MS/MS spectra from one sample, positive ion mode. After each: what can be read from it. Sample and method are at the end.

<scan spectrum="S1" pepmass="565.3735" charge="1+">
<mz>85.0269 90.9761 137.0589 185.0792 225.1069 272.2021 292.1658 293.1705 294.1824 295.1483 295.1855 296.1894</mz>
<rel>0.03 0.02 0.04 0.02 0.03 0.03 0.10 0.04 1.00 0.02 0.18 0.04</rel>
<ion>"" "" "" "" "" "" "" "" "C18H25NNaO+" "" "" ""</ion>
</scan>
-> The ion is C36H50N2NaO2+. Elutes at 898 s.

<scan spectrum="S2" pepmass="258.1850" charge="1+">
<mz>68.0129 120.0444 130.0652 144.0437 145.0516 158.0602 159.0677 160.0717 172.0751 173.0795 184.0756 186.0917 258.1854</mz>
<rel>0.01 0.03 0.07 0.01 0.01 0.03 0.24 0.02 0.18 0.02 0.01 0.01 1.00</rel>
<ion>"" "C7H6NO+ (loss of C10H18)" "C9H8N+ (loss of C8H16O)" "C9H6NO+ (loss of C8H18)" "" "C10H8NO+ (loss of C7H16)" "C10H9NO+•" "" "C11H10NO+ (loss of C6H14)" "" "" "C12H12NO+ (loss of C5H12)" "C17H24NO+ precursor"</ion>
</scan>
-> The ion is C17H24NO+. Class: Quinolines and derivatives. Elutes at 831 s.

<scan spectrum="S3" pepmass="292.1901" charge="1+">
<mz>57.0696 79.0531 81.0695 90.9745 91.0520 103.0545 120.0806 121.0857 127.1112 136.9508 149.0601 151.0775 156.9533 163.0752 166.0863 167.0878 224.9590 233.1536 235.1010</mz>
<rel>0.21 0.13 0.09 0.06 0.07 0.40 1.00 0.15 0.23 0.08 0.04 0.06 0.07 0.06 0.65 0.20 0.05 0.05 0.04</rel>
<ion>"C4H9+" "" "" "" "" "C8H7+ (loss of C9H19NO3)" "C8H10N+ (loss of C9H16O3)" "" "C8H15O+ (loss of C9H11NO2)" "" "C9H9O2+ (loss of C8H17NO)" "" "" "" "C9H12NO2+ (loss of C8H14O)" "" "" "" ""</ion>
</scan>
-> Tentative: Phe-C8:0 (C17H25NO3, [M+H]+), CCCCCCCC(=O)NC(Cc1ccccc1)C(=O)O, or a close isomer. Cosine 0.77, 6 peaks. Elutes at 832 s.

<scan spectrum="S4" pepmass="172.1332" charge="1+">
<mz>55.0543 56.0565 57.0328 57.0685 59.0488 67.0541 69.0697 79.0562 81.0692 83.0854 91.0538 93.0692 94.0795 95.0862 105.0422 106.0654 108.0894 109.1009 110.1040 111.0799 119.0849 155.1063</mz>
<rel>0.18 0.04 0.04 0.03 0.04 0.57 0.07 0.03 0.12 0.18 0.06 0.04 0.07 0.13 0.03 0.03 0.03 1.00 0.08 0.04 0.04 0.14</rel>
<ion>"C4H7+ (loss of C5H11NO2)" "" "" "" "C3H7O+ (loss of C6H11NO)" "C5H7+ (loss of C4H11NO2)" "C5H9+ (loss of C4H9NO2)" "" "C6H9+ (loss of C3H9NO2)" "C6H11+ (loss of C3H7NO2)" "C7H7+ (loss of C2H11NO2)" "C7H9+ (loss of C2H9NO2)" "" "C7H11+ (loss of C2H7NO2)" "" "" "" "C8H13+ (loss of CH5NO2)" "" "" "" "C9H15O2+ (loss of NH3)"</ion>
</scan>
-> The ion is C9H18NO2+. Elutes at 1071 s.

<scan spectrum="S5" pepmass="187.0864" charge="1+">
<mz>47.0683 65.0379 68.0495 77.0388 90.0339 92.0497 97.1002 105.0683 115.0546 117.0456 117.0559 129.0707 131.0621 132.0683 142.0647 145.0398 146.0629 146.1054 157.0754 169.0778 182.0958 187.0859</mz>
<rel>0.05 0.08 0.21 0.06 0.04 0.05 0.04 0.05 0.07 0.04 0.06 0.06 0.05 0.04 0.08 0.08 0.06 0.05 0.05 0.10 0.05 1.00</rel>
<ion>"" "C5H5+ (loss of C6H6N2O)" "C4H6N+ (loss of C7H5NO)" "C6H5+ (loss of C5H6N2O)" "C6H4N+ (loss of C5H7NO)" "C6H6N+ (loss of C5H5NO)" "" "" "C9H7+ (loss of C2H4N2O)" "C7H5N2+ (loss of C4H6O)" "" "C10H9+ (loss of CH2N2O)" "" "C8H8N2+•" "C10H8N+ (loss of CH3NO)" "C8H5N2O+ (loss of C3H6)" "" "" "C10H9N2+ (loss of CH2O)" "" "" "C11H11N2O+ precursor"</ion>
</scan>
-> Likely formula C11H10N2O ([M+H]+, ion C11H11N2O+). Elutes at 904 s.
Chance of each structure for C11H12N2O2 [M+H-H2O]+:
  10% Pegamine, O=c1nc(CCCO)[nH]c2ccccc12
  90% not listed

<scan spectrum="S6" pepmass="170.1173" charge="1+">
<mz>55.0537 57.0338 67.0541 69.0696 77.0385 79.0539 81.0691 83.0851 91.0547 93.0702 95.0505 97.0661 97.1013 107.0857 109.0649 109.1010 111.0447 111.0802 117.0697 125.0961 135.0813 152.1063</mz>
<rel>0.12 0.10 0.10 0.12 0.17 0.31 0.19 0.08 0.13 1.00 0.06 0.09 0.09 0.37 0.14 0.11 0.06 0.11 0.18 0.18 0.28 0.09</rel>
<ion>"C4H7+ (loss of C5H9NO2)" "C3H5O+ (loss of C6H11NO)" "C5H7+ (loss of C4H9NO2)" "C5H9+ (loss of C4H7NO2)" "C6H5+ (loss of C3H11NO2)" "C6H7+ (loss of C3H9NO2)" "C6H9+ (loss of C3H7NO2)" "C6H11+ (loss of C3H5NO2)" "C7H7+ (loss of C2H9NO2)" "C7H9+ (loss of C2H7NO2)" "" "" "C7H13+ (loss of C2H3NO2)" "C8H11+ (loss of CH5NO2)" "C7H9O+ (loss of C2H7NO)" "C8H13+ (loss of CH3NO2)" "C6H7O2+ (loss of C3H9N)" "C7H11O+ (loss of C2H5NO)" "C9H9+ (loss of 2 H2O + NH3)" "C8H13O+ (loss of CH3NO)" "C9H11O+ (loss of H2O + NH3)" "C9H14NO+ (loss of H2O)"</ion>
</scan>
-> The ion is C9H16NO2+. Elutes at 1055 s.

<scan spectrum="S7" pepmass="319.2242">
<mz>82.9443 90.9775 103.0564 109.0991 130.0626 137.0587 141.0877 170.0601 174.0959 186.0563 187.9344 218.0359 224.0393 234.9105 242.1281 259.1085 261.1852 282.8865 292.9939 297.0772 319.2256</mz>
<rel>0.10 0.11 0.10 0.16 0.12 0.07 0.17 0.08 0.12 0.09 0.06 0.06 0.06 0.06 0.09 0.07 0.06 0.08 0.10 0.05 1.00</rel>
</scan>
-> Unknown. Elutes at 956 s.

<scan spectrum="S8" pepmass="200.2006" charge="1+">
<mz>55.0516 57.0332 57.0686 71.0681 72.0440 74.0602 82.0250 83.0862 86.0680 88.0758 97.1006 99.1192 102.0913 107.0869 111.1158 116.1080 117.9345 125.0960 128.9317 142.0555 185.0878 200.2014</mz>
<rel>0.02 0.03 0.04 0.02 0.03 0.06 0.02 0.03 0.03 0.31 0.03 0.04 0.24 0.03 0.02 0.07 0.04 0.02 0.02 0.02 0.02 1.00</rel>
<ion>"" "C3H5O+ (loss of C9H21N)" "" "" "C3H6NO+ (loss of C9H20)" "C3H8NO+ (loss of C9H18)" "" "C6H11+ (loss of C6H15NO)" "" "C4H10NO+ (loss of C8H16)" "C7H13+ (loss of C5H13NO)" "" "C5H12NO+ (loss of C7H14)" "" "" "" "" "" "" "" "" "C12H26NO+ precursor"</ion>
</scan>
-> Likely formula C12H25NO ([M+H]+, ion C12H26NO+). Elutes at 932 s.
Chance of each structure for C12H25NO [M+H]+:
  47% Dodecanamide, CCCCCCCCCCCC(N)=O
  53% not listed

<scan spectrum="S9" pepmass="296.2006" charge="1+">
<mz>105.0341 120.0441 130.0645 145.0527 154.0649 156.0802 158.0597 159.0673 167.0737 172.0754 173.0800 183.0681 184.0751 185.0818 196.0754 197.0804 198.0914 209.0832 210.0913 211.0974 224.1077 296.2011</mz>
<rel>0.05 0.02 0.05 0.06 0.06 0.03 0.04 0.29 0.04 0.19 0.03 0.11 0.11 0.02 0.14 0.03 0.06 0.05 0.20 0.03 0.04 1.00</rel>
<ion>"C7H5O+ (loss of C13H21N)" "C7H6NO+ (loss of C13H20)" "C9H8N+ (loss of C11H18O)" "C9H7NO+•" "C11H8N+ (loss of C9H18O)" "C11H10N+ (loss of C9H16O)" "C10H8NO+ (loss of C10H18)" "C10H9NO+•" "C12H9N+•" "C11H10NO+ (loss of C9H16)" "" "C12H9NO+•" "C12H10NO+ (loss of C8H16)" "" "C13H10NO+ (loss of C7H16)" "" "C13H12NO+ (loss of C7H14)" "" "C14H12NO+ (loss of C6H14)" "" "C15H14NO+ (loss of C5H12)" "C20H26NO+ precursor"</ion>
</scan>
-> Level 4: C20H26NO+. Elutes at 948 s.

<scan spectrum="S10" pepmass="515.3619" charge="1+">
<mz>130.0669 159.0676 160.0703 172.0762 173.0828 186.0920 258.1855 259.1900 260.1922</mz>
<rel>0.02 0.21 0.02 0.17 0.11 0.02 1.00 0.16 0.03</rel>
<ion>"" "C10H9NO+•" "" "C11H10NO+" "C11H11NO+•" "" "C17H24NO+" "" ""</ion>
</scan>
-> The ion is C34H47N2O2+. Class: Quinolines and derivatives. Elutes at 834 s.

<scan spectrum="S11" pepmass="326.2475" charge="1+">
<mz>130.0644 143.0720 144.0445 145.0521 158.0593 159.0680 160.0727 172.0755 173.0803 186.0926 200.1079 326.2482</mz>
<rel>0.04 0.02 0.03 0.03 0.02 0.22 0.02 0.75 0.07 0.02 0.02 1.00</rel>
<ion>"C9H8N+ (loss of C13H24O)" "" "" "" "" "C10H9NO+•" "" "C11H10NO+ (loss of C11H22)" "" "" "" "C22H32NO+ precursor"</ion>
</scan>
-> Likely formula C22H31NO ([M+H]+, ion C22H32NO+). Class: Quinolines and derivatives. Elutes at 1029 s.
Chance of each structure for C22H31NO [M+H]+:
  30% 2-[(E)-tridec-4-enyl]-1H-quinolin-4-one, CCCCCCCCC=CCCCc1cc(=O)c2ccccc2[nH]1
  70% not listed

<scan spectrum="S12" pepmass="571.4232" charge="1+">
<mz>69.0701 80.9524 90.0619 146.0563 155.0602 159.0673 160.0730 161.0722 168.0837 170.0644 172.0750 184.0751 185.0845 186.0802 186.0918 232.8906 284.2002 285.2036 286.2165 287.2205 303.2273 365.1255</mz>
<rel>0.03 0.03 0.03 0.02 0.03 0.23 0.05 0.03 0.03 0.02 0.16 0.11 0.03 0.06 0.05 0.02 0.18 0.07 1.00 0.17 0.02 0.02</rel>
<ion>"" "" "" "" "" "C10H9NO+•" "" "" "" "" "C11H10NO+" "C12H10NO+" "" "" "C12H12NO+" "" "C19H26NO+" "" "C19H28NO+" "" "" ""</ion>
</scan>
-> The ion is C38H55N2O2+. Elutes at 942 s.

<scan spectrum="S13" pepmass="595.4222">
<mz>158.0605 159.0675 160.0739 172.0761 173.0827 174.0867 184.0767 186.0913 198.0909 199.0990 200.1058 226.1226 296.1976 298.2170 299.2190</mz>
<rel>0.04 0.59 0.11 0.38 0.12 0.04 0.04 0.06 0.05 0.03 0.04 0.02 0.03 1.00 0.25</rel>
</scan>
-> Unassigned. Elutes at 936 s.

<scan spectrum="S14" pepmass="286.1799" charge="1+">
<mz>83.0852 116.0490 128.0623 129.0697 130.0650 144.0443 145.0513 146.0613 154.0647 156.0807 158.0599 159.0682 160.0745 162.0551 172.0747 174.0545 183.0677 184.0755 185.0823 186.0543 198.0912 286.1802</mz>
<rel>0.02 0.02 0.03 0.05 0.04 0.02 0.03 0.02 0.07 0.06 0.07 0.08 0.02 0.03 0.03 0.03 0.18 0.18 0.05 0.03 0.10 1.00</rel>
<ion>"" "C8H6N+ (loss of C10H18O2)" "" "" "C9H8N+ (loss of C9H16O2)" "C9H6NO+ (loss of C9H18O)" "C9H7NO+•" "" "" "C11H10N+ (loss of C7H14O2)" "C10H8NO+ (loss of C8H16O)" "C10H9NO+•" "" "C9H8NO2+ (loss of C9H16)" "C11H10NO+ (loss of C7H14O)" "C10H8NO2+ (loss of C8H16)" "C12H9NO+•" "C12H10NO+ (loss of C6H14O)" "" "C11H8NO2+ (loss of C7H16)" "C13H12NO+ (loss of C5H12O)" "C18H24NO2+ precursor"</ion>
</scan>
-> Level 3: C18H23NO2 | [M+H]+ | CCCCCC=CCc1c(C)c(O)c2ccccc2[n+]1[O-] or isomer. Elutes at 868 s.

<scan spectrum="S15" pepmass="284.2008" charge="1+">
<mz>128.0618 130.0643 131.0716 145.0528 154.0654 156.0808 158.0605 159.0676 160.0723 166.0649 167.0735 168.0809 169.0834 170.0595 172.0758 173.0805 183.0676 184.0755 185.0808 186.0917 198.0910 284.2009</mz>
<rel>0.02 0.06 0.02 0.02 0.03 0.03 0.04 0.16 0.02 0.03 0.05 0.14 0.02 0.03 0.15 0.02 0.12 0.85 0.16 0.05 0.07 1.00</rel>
<ion>"" "C9H8N+ (loss of C10H18O)" "" "" "" "" "C10H8NO+ (loss of C9H18)" "C10H9NO+•" "" "" "" "C12H10N+ (loss of C7H16O)" "" "" "C11H10NO+ (loss of C8H16)" "" "" "C12H10NO+ (loss of C7H16)" "" "C12H12NO+ (loss of C7H14)" "C13H12NO+ (loss of C6H14)" "C19H26NO+ precursor"</ion>
</scan>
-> Level 4: C19H26NO+. Elutes at 937 s.

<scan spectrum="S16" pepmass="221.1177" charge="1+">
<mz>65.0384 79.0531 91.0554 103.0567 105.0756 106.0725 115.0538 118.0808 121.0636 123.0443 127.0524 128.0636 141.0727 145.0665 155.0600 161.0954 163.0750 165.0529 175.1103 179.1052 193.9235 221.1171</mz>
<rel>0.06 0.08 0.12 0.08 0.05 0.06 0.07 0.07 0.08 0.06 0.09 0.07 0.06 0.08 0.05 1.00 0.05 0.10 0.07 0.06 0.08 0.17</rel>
<ion>"C5H5+ (loss of C8H12O3)" "" "" "" "" "" "C9H7+ (loss of C4H10O3)" "" "" "C7H7O2+ (loss of C6H10O)" "" "" "" "" "" "C11H13O+ (loss of C2H4O2)" "C10H11O2+ (loss of C3H6O)" "" "" "" "" "C13H17O3+ precursor"</ion>
</scan>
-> The ion is C13H17O3+. Elutes at 795 s.

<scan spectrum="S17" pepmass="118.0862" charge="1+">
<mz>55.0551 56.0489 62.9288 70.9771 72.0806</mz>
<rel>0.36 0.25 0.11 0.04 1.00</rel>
<ion>"C4H7+ (loss of CH5NO2)" "C3H6N+ (loss of C2H6O2)" "" "" "C4H10N+ (loss of CH2O2)"</ion>
</scan>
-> The ion is C5H12NO2+. Class: Carboxylic acids and derivatives. Elutes at 1030 s.

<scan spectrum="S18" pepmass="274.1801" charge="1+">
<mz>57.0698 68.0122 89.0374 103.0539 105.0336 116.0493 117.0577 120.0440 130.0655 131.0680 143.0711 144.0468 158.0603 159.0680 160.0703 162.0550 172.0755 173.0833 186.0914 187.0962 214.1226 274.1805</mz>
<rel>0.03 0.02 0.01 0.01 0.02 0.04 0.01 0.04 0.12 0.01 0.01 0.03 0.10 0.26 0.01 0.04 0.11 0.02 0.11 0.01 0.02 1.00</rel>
<ion>"" "C3H2NO+" "" "C8H7+ (loss of C9H17NO2)" "C7H5O+ (loss of C10H19NO)" "C8H6N+ (loss of C9H18O2)" "" "C7H6NO+ (loss of C10H18O)" "C9H8N+ (loss of C8H16O2)" "" "" "" "C10H8NO+ (loss of C7H16O)" "C10H9NO+•" "" "C9H8NO2+ (loss of C8H16)" "C11H10NO+ (loss of C6H14O)" "" "C12H12NO+ (loss of C5H12O)" "" "" "C17H24NO2+ precursor"</ion>
</scan>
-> Level 3: related to the [M+H]+ ion of 2-Nonylquinolin-4(1h)-One, CCCCCCCCCc1cc(=O)c2ccccc2[nH]1, with +O -CH2 (+1.9793 Da). (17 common, 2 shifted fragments) Likely C17H23NO2, observed as [M+H]+. The scaffold is a hypothesis. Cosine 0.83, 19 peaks. Elutes at 836 s.

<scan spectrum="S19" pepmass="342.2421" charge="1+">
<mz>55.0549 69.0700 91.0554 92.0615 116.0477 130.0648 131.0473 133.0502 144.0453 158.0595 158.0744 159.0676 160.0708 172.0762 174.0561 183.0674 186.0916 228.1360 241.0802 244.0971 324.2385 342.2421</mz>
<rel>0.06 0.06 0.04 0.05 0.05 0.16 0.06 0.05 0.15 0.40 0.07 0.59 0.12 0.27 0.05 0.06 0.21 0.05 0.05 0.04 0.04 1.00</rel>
<ion>"C4H7+" "C5H9+" "" "" "" "C9H8N+" "" "" "C9H6NO+ (loss of C13H26O)" "C10H8NO+ (loss of C12H24O)" "" "C10H9NO+•" "" "C11H10NO+ (loss of C11H22O)" "" "C12H9NO+•" "C12H12NO+ (loss of C10H20O)" "" "" "" "" "C22H32NO2+ precursor"</ion>
</scan>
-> Likely formula C22H31NO2 ([M+H]+, ion C22H32NO2+). Class: Quinolines and derivatives. Elutes at 1026 s.

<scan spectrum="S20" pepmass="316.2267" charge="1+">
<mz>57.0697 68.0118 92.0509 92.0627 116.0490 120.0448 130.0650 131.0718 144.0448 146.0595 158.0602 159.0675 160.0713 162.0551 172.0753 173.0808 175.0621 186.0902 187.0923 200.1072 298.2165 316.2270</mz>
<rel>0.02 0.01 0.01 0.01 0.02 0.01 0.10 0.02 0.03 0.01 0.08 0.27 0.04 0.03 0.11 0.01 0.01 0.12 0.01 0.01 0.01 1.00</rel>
<ion>"C4H9+" "" "" "" "C8H6N+" "C7H6NO+ (loss of C13H24O)" "C9H8N+ (loss of C11H22O2)" "" "C9H6NO+ (loss of C11H24O)" "" "C10H8NO+ (loss of C10H22O)" "C10H9NO+•" "" "C9H8NO2+ (loss of C11H22)" "C11H10NO+ (loss of C9H20O)" "" "" "" "" "C13H14NO+ (loss of C7H16O)" "C20H28NO+ (loss of H2O)" "C20H30NO2+ precursor"</ion>
</scan>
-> Likely formula C20H29NO2 ([M+H]+, ion C20H30NO2+). Class: Quinolines and derivatives. Elutes at 1001 s.
Chance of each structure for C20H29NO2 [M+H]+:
  46% 1-hydroxy-2-undecylquinolin-4-one, CCCCCCCCCCCc1cc(=O)c2ccccc2n1O
  54% not listed

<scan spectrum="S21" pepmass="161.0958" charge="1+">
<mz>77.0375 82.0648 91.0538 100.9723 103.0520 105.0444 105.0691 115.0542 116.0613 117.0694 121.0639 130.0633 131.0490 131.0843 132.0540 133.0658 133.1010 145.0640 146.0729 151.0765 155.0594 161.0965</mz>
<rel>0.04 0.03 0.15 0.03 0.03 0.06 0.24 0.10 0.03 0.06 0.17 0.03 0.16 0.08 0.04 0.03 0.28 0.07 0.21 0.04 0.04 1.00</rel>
<ion>"" "" "C7H7+ (loss of C4H6O)" "" "" "" "C8H9+ (loss of C3H4O)" "C9H7+ (loss of C2H6O)" "C9H8+•" "C9H9+ (loss of C2H4O)" "C8H9O+ (loss of C3H4)" "" "C9H7O+ (loss of C2H6)" "" "" "" "C10H13+ (loss of CO)" "C10H9O+ (loss of CH4)" "C10H10O+•" "" "" "C11H13O+ precursor"</ion>
</scan>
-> The ion is C11H13O+. Elutes at 794 s.

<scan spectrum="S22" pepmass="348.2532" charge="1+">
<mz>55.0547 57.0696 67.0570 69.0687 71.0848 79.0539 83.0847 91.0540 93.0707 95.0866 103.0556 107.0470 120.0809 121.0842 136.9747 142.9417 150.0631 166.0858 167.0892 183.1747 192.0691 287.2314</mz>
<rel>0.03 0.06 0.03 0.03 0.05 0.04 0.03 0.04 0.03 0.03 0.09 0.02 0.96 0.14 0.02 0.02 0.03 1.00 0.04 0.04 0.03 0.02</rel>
<ion>"" "C4H9+" "" "" "C5H11+" "" "C6H11+" "" "" "" "" "" "C8H10N+" "" "" "" "" "C9H12NO2+ (loss of C12H22O)" "" "C12H23O+ (loss of C9H11NO2)" "" ""</ion>
</scan>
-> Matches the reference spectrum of N-Dodecanoylphenylalanine. Formula C21H33NO3, ion [M+H]+, structure CCCCCCCCCCCC(=O)NC(Cc1ccccc1)C(=O)O. Branching and double-bond position are not determined by this spectrum. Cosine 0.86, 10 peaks. Elutes at 1019 s.

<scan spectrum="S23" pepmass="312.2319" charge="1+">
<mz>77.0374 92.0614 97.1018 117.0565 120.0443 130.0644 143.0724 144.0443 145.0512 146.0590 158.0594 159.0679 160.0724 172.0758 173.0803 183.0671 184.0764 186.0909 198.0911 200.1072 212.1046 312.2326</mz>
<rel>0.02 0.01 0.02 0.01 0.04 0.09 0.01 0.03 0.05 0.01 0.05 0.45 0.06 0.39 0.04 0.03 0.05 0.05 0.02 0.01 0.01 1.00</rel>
<ion>"" "" "" "" "C7H6NO+ (loss of C14H24)" "C9H8N+ (loss of C12H22O)" "" "C9H6NO+ (loss of C12H24)" "C9H7NO+•" "" "C10H8NO+ (loss of C11H22)" "C10H9NO+•" "" "C11H10NO+ (loss of C10H20)" "" "" "C12H10NO+ (loss of C9H20)" "C12H12NO+ (loss of C9H18)" "C13H12NO+ (loss of C8H18)" "" "" "C21H30NO+ precursor"</ion>
</scan>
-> Likely formula C21H29NO ([M+H]+, ion C21H30NO+). Class: Quinolines and derivatives. Elutes at 988 s.
Chance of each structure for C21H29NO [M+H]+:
  8% 2-(3'-(2'-hexylcyclopropyl)propyl)-4-hydroxyquinoline, CCCCCCC1CC1CCCc1cc(=O)c2ccccc2[nH]1
  7% CCCCCCCCCC=CCc1cc(=O)c2ccccc2[nH]1 (in silico)
  85% not listed

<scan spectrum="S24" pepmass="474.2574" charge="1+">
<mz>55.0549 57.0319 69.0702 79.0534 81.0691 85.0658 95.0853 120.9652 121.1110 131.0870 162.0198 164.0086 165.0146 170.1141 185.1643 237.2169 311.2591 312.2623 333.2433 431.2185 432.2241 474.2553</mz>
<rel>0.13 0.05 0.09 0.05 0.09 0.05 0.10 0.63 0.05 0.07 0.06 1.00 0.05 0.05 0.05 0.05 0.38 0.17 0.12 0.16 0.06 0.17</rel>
<ion>"C4H7+" "" "C5H9+" "C6H7+" "C6H9+" "" "C7H11+" "" "" "" "" "C2H8NNaO4P+" "" "" "" "" "" "" "" "" "" "C21H42NNaO7P+ precursor"</ion>
</scan>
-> Likely formula C21H42NO7P ([M+Na]+, ion C21H42NNaO7P+). Class: Glycerophospholipids. Elutes at 905 s.

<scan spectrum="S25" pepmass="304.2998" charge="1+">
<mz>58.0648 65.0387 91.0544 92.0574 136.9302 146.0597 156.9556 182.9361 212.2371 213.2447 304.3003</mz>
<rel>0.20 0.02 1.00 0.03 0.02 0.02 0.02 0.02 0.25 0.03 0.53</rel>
<ion>"C3H8N+" "" "C7H7+" "" "" "" "" "" "C14H30N+ (loss of C7H8)" "" "C21H38N+ precursor"</ion>
</scan>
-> The ion is C21H38N+. Class: Benzene and substituted derivatives. Elutes at 918 s.

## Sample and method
Source: Pseudomonas aeruginosa
Instrument: timsTOF Pro
Run details: material: bacterial cell pellet; time: grown to OD600 about 2; medium: LB medium; strain: isolate CH4681; method: reversed-phase C18 LC-MS, ESI positive, timsTOF Pro; extract: methanol
Project: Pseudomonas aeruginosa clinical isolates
Keywords: Pseudomonas aeruginosa
